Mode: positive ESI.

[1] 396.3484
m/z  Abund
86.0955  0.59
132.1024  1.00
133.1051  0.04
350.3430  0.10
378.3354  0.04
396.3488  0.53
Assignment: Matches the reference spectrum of FA 18:1 amide of leucine: C24H45NO3, ion [M+H]+. Class: N-acyl amide. Retention time: 639 s.
Peak assignments: m/z 86.0955 C5H12N+; m/z 132.1024 C6H14NO2+; m/z 350.3430 C23H44NO+ loss of CH2O2; m/z 396.3488 C24H46NO3+ (precursor)

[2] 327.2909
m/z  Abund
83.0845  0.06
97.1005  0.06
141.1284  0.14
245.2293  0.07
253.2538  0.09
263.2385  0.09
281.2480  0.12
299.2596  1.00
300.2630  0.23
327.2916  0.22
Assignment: Ion C20H39O3+, likely [M+H]+ of C20H38O3; structure open. Likely class: Fatty Acyls. Retention time: 641 s.
Peak assignments: m/z 83.0845 C6H11+; m/z 97.1005 C7H13+; m/z 141.1284 C9H17O+; m/z 253.2538 C17H33O+ loss of C3H6O2; m/z 263.2385 C18H31O+ loss of C2H8O2; m/z 281.2480 C18H33O2+ loss of C2H6O; m/z 299.2596 C18H35O3+ loss of C2H4; m/z 327.2916 C20H39O3+ (precursor)
Possible structures for C20H38O3 [M+H]+ (probability): ethyl 10-oxooctadecanoate, CCCCCCCCC(=O)CCCCCCCCC(=O)OCC 0.13; not listed 0.87

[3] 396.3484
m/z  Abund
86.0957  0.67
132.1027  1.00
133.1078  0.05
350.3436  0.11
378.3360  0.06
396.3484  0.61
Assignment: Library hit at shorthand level: FA 18:1 amide of leucine | C24H45NO3 | [M+H]+. Belongs to N-acyl amide. Retention time: 638 s.
Peak assignments: m/z 86.0957 C5H12N+; m/z 132.1027 C6H14NO2+; m/z 350.3436 C23H44NO+ loss of CH2O2; m/z 378.3360 C24H44NO2+ loss of H2O; m/z 396.3484 C24H46NO3+ (precursor)

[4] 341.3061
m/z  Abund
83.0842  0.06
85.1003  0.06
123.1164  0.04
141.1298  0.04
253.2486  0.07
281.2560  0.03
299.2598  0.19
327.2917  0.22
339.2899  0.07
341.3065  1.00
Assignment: Ion formula C21H41O3+; adduct and structure open. Retention time: 639 s.
Peak assignments: m/z 85.1003 C6H13+; m/z 123.1164 C9H15+; m/z 299.2598 C18H35O3+ loss of C3H6; m/z 327.2917 C20H39O3+ loss of CH2; m/z 341.3065 C21H41O3+ (precursor)
Possible structures for C21H40O3 [M+H]+ (probability): Glycidyl stearate, CCCCCCCCCCCCCCCCCC(=O)OCC1CO1 0.09; 17-[(2S,3R)-3-ethyloxiran-2-yl]heptadecanoic acid, CCC1OC1CCCCCCCCCCCCCCCCC(=O)O 0.05; not listed 0.86

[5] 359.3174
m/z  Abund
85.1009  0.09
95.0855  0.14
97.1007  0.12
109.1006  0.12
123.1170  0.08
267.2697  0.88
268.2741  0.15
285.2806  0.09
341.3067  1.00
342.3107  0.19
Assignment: C21H42O4, [M+H]+: MG 18:0 or an isomer (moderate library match). Belongs to monoacylglycerol. Retention time: 638 s.
Peak assignments: m/z 85.1009 C6H13+; m/z 95.0855 C7H11+; m/z 97.1007 C7H13+; m/z 109.1006 C8H13+; m/z 123.1170 C9H15+; m/z 267.2697 C18H35O+ loss of C3H8O3; m/z 285.2806 C18H37O2+ loss of C3H6O2; m/z 341.3067 C21H41O3+ loss of H2O

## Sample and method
Source: Mus musculus
Acquired on: maXis
Treatment: high-fat diet
Antibiotics: none
Health: NASH, obesity, CD8KO
Extract: ethanol-water (9:1)
Material: feces
Method: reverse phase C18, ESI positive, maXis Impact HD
Time: 6 months
Genotype: Cd8a knockout
Strain: C57Bl/6
Dataset: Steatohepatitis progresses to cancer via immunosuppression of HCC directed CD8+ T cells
